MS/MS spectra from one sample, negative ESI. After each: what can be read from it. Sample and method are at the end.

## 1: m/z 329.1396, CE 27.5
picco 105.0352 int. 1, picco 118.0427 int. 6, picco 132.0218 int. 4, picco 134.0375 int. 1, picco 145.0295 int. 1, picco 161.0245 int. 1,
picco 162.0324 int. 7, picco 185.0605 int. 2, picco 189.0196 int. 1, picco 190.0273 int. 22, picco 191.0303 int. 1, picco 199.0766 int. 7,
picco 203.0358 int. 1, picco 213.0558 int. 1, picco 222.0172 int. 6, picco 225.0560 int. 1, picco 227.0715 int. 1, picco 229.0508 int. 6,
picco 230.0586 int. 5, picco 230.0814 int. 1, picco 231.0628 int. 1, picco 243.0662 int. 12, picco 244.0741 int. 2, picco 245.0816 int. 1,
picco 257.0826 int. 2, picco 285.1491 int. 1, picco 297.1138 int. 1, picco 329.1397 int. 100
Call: Main product ions: 243.0662 C14H11O4-, 229.0508 C13H9O4-, 199.0766 C13H11O2-. Likely formula C19H22O5 ([M-H]-, ion C19H21O5-).

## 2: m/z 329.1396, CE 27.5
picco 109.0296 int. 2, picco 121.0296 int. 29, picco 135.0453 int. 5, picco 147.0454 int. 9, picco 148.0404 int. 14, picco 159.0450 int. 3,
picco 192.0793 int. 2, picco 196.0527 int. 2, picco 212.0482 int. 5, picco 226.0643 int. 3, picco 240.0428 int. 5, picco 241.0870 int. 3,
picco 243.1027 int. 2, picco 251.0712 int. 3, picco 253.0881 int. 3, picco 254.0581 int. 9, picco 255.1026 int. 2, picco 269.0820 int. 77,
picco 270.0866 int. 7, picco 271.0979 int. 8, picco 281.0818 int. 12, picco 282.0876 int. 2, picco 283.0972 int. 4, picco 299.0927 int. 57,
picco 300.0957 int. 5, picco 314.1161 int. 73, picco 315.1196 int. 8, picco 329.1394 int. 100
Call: Main product ions: 299.0927 C17H15O5-, 269.0820 C16H13O4-. Likely formula C19H22O5 ([M-H]-, ion C19H21O5-).
Structure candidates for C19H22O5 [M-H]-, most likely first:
- Fragransol B, COc1cc(C2Oc3c(OC)cc(CCO)cc3C2C)ccc1O (16%)
- other (84%)

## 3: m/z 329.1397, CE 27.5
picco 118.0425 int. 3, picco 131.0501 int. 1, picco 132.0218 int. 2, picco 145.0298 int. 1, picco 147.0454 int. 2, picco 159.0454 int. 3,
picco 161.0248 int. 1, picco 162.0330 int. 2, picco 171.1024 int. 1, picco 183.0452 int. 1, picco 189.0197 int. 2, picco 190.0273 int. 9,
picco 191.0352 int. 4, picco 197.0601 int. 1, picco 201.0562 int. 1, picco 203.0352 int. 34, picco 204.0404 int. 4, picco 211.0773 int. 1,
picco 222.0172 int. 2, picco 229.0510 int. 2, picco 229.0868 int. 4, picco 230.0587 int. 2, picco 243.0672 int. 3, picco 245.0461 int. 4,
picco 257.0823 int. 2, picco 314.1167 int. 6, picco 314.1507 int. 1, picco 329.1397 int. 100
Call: Assigned ions: 245.0461 C13H9O5-, 203.0352 C11H7O4-, 191.0352 C10H7O4-. Likely formula C19H22O5 ([M-H]-, ion C19H21O5-).
Structure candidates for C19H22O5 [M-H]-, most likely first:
- CC(C)=CCCC(C)(O)C1Cc2c(cc3oc(=O)ccc3c2O)O1 (in silico) (12%)
- CC(C)=CCCC(C)(O)C1Cc2cc3ccc(=O)oc3c(O)c2O1 (in silico) (5%)
- other (83%)

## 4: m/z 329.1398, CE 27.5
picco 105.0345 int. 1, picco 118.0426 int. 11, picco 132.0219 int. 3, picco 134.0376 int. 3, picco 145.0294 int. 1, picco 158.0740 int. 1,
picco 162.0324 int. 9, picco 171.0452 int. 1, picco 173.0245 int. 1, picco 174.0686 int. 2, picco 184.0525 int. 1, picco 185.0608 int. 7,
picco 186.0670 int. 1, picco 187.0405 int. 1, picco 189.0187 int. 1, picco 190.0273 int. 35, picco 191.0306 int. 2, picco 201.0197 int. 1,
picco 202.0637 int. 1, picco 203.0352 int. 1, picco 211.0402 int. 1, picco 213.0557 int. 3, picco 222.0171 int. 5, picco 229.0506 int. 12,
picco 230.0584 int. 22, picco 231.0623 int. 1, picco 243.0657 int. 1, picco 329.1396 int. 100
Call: Main product ions: 229.0506 C13H9O4-, 213.0557 C13H9O3-, 185.0608 C12H9O2-. Likely formula C19H22O5 ([M-H]-, ion C19H21O5-).

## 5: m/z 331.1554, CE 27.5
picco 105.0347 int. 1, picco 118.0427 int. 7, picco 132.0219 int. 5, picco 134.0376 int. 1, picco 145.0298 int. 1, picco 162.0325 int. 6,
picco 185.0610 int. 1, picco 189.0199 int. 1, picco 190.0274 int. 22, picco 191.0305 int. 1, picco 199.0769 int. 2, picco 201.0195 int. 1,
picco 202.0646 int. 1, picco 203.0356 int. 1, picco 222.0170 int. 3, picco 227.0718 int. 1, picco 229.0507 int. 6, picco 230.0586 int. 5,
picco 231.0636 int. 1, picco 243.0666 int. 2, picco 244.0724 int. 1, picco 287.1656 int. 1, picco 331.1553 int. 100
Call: Main product ions: 243.0666 C14H11O4-, 229.0507 C13H9O4-, 199.0769 C13H11O2-, 185.0610 C12H9O2-. Likely formula C19H24O5 ([M-H]-, ion C19H23O5-).

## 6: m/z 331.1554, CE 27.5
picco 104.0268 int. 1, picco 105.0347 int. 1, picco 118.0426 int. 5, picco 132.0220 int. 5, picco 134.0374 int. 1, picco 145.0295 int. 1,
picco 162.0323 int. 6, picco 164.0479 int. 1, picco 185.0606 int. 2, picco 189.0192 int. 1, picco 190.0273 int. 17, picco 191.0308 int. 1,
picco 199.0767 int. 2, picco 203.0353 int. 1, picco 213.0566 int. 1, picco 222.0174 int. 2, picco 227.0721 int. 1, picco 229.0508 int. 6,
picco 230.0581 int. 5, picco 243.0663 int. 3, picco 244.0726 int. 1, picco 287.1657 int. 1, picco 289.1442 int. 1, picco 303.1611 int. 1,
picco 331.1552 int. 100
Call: Assigned ions: 287.1657 C18H23O3-, 243.0663 C14H11O4-, 229.0508 C13H9O4-, 203.0353 C11H7O4-, 199.0767 C13H11O2-, 185.0606 C12H9O2-. Likely formula C19H24O5 ([M-H]-, ion C19H23O5-).

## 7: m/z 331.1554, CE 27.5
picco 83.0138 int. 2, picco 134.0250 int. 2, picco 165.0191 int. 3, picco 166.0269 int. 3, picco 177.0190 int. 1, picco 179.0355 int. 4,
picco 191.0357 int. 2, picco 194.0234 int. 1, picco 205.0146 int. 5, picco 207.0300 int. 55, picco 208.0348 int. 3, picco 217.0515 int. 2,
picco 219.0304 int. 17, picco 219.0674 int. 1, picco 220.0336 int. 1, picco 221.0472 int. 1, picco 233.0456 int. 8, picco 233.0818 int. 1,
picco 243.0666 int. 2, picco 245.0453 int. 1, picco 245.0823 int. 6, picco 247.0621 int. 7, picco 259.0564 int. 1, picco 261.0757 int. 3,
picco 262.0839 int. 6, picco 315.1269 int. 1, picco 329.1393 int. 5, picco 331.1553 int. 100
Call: Fragments: 247.0621 C13H11O5-, 245.0823 C14H13O4-, 233.0456 C12H9O5-, 219.0304 C11H7O5-, 207.0300 C10H7O5-, 179.0355 C9H7O4-. Likely formula C19H24O5 ([M-H]-, ion C19H23O5-).
Structure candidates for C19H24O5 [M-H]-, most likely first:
- CC(=O)c1c(O)c(C=O)c(O)c(CC=C(C)CCC=C(C)C)c1O (in silico) (19%)
- COC1=C(CC=C(C)CCC=C(C)C)C(=O)C(C(C)=O)=C(O)C1=O (8%)
- COc1c(C=O)c(O)c(C=O)c(O)c1CC=C(C)CCC=C(C)C (in silico) (3%)
- other (70%)

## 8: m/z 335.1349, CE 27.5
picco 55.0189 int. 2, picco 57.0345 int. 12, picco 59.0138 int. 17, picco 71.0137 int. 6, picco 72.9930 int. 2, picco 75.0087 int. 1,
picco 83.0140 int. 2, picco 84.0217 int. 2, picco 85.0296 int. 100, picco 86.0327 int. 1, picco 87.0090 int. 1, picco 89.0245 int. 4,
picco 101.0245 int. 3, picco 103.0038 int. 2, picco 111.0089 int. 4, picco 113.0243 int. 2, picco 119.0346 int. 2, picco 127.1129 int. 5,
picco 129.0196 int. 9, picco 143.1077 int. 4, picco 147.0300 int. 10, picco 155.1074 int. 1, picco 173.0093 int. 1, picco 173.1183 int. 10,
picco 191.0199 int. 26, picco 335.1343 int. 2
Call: Assigned ions: 191.0199 C6H7O7-, 173.1183 C9H17O3-, 147.0300 C5H7O5-, 85.0296 C4H5O2-, 59.0138 C2H3O2-, 57.0345 C3H5O-. Likely formula C14H24O9 ([M-H]-, ion C14H23O9-).

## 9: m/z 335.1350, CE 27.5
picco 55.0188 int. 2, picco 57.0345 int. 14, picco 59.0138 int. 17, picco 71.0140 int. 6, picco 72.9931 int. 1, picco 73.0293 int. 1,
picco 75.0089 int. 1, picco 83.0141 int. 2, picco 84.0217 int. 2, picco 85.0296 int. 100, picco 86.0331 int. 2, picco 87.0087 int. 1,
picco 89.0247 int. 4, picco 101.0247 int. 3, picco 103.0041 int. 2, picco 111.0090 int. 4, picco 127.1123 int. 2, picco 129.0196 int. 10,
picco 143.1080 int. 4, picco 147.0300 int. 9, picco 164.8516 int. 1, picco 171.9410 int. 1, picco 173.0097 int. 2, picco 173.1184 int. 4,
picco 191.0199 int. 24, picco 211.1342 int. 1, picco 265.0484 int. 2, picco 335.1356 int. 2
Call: Main product ions: 191.0199 C6H7O7-, 147.0300 C5H7O5-, 129.0196 C5H5O4-, 85.0296 C4H5O2-, 59.0138 C2H3O2-, 57.0345 C3H5O-. Composition C14H23O9-; not identified further.

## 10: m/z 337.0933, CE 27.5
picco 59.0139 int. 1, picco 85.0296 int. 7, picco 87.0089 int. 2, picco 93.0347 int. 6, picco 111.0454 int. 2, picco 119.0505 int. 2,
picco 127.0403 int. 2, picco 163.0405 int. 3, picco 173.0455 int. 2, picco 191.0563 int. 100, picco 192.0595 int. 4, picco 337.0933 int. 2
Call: Fragments: 191.0563 C7H11O6-, 93.0347 C6H5O-. Tentative: 1,3,4-trihydroxy-5-[(E)-3-(4-hydroxyphenyl)prop-2-enoyl]oxycyclohexane-1-carboxylic acid (C16H18O8, [M-H]-), c1(C=CC(=O)OC2CC(O)(C(=O)O)CC(O)C2O)ccc(O)cc1, or a close isomer. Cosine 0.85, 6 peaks.

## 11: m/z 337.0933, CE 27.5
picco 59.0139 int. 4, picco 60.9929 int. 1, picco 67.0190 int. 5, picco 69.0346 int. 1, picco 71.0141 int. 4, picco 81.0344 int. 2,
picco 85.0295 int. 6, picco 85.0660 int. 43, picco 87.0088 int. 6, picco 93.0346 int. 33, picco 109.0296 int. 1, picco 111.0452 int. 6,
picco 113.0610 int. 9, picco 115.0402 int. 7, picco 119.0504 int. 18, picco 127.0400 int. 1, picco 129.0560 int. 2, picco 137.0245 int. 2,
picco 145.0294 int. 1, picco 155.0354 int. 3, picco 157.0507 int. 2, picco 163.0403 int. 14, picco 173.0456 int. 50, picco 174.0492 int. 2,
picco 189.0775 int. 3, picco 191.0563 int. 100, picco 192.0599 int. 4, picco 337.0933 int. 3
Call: Losses: C9H6O2 (a coumaroyl unit) to 191.0563. Diagnostic: 191.0563 quinate. Tentative: 1,3,4-trihydroxy-5-[(E)-3-(4-hydroxyphenyl)prop-2-enoyl]oxycyclohexane-1-carboxylic acid (C16H18O8, [M-H]-), C(=CC(=O)OC1CC(O)(C(=O)O)CC(O)C1O)c1ccc(O)cc1, or a close isomer. The isomer 4-P-Coumaroylquinic acid (O=C(C=Cc1ccc(O)cc1)OC1C(O)CC(O)(C(=O)O)CC1O) fits about as well. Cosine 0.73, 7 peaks.

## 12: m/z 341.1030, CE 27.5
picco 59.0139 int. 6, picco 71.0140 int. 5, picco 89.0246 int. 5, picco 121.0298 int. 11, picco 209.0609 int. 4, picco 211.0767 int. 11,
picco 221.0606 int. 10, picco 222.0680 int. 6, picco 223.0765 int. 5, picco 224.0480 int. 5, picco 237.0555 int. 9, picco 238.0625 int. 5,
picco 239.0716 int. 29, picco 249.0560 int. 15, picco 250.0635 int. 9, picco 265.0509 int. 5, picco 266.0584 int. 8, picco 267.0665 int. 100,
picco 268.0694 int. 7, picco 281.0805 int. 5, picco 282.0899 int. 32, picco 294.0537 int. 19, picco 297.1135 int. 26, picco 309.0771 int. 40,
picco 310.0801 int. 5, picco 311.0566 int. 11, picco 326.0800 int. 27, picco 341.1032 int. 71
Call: Peaks explained: 309.0771 C18H13O5-, 267.0665 C16H11O4-. Composition C19H17O6-; not identified further.

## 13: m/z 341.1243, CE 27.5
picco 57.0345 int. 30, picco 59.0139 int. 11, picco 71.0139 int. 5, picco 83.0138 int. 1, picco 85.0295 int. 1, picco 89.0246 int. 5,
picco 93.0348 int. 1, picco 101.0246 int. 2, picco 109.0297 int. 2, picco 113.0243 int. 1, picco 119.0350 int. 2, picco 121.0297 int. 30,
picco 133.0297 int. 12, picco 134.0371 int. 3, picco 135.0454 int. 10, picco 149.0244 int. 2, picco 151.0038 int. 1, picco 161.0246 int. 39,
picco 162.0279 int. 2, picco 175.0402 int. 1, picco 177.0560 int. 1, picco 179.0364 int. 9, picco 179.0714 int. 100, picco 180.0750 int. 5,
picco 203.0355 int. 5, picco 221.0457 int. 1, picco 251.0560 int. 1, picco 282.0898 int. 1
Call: Main product ions: 179.0714 C10H11O3-, 161.0246 C9H5O3-, 121.0297 C7H5O2-. Likely formula C16H22O8 ([M-H]-, ion C16H21O8-). Likely class: Organooxygen compounds.
Structure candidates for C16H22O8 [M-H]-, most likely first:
- Myzodendrone, CC(=O)CCc1ccc(O)c(OC2OC(CO)C(O)C(O)C2O)c1 (9%)
- CC(=O)CCc1ccc(OC2OC(CO)C(O)C(O)C2O)c(O)c1 (6%)
- other (85%)

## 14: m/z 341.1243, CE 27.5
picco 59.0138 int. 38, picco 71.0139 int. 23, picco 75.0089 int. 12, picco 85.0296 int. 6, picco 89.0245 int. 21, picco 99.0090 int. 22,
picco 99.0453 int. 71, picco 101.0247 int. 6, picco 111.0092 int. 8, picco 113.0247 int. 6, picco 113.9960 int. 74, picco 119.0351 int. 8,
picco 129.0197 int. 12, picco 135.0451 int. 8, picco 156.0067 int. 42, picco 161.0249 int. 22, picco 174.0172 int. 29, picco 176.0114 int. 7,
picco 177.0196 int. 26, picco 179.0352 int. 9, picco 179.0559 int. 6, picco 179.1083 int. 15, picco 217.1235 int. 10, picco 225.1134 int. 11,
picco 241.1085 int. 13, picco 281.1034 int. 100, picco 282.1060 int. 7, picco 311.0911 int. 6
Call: Fragments: 281.1034 C14H17O6-, 177.0196 C9H5O4-, 99.0453 C5H7O2-, 99.0090 C4H3O3-, 71.0139 C3H3O2-, 59.0138 C2H3O2-. Composition C16H21O8-; not identified further.

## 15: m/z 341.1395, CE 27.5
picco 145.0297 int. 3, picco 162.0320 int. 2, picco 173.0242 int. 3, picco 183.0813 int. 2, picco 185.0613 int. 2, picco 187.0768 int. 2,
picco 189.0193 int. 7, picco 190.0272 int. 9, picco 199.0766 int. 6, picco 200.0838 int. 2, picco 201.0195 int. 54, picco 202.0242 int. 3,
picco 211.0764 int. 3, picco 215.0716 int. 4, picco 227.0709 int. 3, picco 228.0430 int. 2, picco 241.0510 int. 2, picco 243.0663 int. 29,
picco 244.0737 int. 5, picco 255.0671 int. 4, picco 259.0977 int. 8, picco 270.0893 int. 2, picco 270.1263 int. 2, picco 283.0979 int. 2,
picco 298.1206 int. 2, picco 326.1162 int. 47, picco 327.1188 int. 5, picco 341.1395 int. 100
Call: Peaks explained: 259.0977 C15H15O4-, 243.0663 C14H11O4-, 215.0716 C13H11O3-, 199.0766 C13H11O2-. Likely formula C20H22O5 ([M-H]-, ion C20H21O5-).

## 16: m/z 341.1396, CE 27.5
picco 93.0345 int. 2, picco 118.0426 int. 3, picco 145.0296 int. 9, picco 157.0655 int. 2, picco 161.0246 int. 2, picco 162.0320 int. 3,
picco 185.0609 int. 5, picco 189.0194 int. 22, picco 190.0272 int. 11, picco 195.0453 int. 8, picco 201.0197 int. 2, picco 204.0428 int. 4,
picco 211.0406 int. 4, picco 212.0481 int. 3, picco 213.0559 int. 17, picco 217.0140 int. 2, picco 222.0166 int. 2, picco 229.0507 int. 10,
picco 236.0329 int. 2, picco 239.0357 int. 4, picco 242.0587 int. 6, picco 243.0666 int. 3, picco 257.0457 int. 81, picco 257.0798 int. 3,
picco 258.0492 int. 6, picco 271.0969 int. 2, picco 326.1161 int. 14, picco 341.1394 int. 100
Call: Peaks explained: 257.0457 C14H9O5-, 229.0507 C13H9O4-, 213.0559 C13H9O3-, 195.0453 C13H7O2-, 185.0609 C12H9O2-, 145.0296 C9H5O2-. Likely formula C20H22O5 ([M-H]-, ion C20H21O5-).
Structure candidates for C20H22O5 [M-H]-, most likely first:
- C=C(C)C(=O)Cc1c(OCC=C(C)C)c(OC)cc2ccc(=O)oc12 (16%)
- other (84%)

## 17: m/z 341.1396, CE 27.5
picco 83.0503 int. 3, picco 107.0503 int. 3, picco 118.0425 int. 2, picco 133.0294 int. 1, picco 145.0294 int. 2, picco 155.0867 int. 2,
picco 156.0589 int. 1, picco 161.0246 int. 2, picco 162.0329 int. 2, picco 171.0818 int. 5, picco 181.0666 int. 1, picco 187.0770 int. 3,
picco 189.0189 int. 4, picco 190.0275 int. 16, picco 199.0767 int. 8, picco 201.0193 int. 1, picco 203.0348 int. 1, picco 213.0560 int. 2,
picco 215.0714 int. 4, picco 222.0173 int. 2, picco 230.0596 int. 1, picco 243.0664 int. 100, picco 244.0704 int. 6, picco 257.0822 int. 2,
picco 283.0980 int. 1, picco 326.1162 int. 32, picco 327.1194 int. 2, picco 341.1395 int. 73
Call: Fragments: 243.0664 C14H11O4-, 199.0767 C13H11O2-, 171.0818 C12H11O-. Likely formula C20H22O5 ([M-H]-, ion C20H21O5-).

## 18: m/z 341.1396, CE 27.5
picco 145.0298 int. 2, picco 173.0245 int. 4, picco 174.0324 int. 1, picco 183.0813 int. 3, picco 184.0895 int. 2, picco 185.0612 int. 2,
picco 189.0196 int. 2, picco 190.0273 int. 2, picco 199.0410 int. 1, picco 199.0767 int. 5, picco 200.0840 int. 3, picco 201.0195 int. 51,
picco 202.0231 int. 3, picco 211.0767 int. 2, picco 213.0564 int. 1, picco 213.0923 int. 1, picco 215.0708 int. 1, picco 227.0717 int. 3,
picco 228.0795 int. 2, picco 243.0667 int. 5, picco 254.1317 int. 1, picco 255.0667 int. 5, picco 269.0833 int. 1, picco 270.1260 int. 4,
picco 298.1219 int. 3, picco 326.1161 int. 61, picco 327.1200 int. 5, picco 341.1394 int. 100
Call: Fragments: 255.0667 C15H11O4-, 243.0667 C14H11O4-, 227.0717 C14H11O3-, 199.0767 C13H11O2-. Likely formula C20H22O5 ([M-H]-, ion C20H21O5-).

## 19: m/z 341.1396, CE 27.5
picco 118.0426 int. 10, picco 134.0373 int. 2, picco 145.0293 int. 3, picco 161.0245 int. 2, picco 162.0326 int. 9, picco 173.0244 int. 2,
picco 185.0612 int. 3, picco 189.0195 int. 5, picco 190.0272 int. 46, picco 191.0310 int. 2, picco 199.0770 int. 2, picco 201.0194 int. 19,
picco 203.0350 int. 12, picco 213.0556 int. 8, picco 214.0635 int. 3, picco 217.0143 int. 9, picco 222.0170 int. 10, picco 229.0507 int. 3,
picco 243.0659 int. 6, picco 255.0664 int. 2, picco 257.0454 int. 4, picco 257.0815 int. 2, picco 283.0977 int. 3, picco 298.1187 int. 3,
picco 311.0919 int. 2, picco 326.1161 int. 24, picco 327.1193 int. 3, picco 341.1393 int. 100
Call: Fragments: 257.0454 C14H9O5-, 243.0659 C14H11O4-, 213.0556 C13H9O3-, 203.0350 C11H7O4-, 185.0612 C12H9O2-, 145.0293 C9H5O2-. Likely formula C20H22O5 ([M-H]-, ion C20H21O5-).

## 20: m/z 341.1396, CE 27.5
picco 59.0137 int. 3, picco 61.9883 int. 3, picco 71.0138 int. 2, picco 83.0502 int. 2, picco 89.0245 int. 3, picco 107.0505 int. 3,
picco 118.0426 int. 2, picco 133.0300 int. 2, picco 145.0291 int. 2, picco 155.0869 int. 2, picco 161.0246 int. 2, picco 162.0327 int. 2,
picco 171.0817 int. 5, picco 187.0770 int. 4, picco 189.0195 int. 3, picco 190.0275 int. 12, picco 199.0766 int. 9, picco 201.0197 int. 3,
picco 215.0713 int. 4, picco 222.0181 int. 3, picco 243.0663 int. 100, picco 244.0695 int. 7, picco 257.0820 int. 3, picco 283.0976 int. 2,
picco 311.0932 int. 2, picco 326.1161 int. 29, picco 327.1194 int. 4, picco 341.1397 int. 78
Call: Fragments: 243.0663 C14H11O4-, 199.0766 C13H11O2-, 171.0817 C12H11O-. Likely formula C20H22O5 ([M-H]-, ion C20H21O5-).

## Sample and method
Study organism: Clematis chinensis
MS platform: Q Exactive
Project: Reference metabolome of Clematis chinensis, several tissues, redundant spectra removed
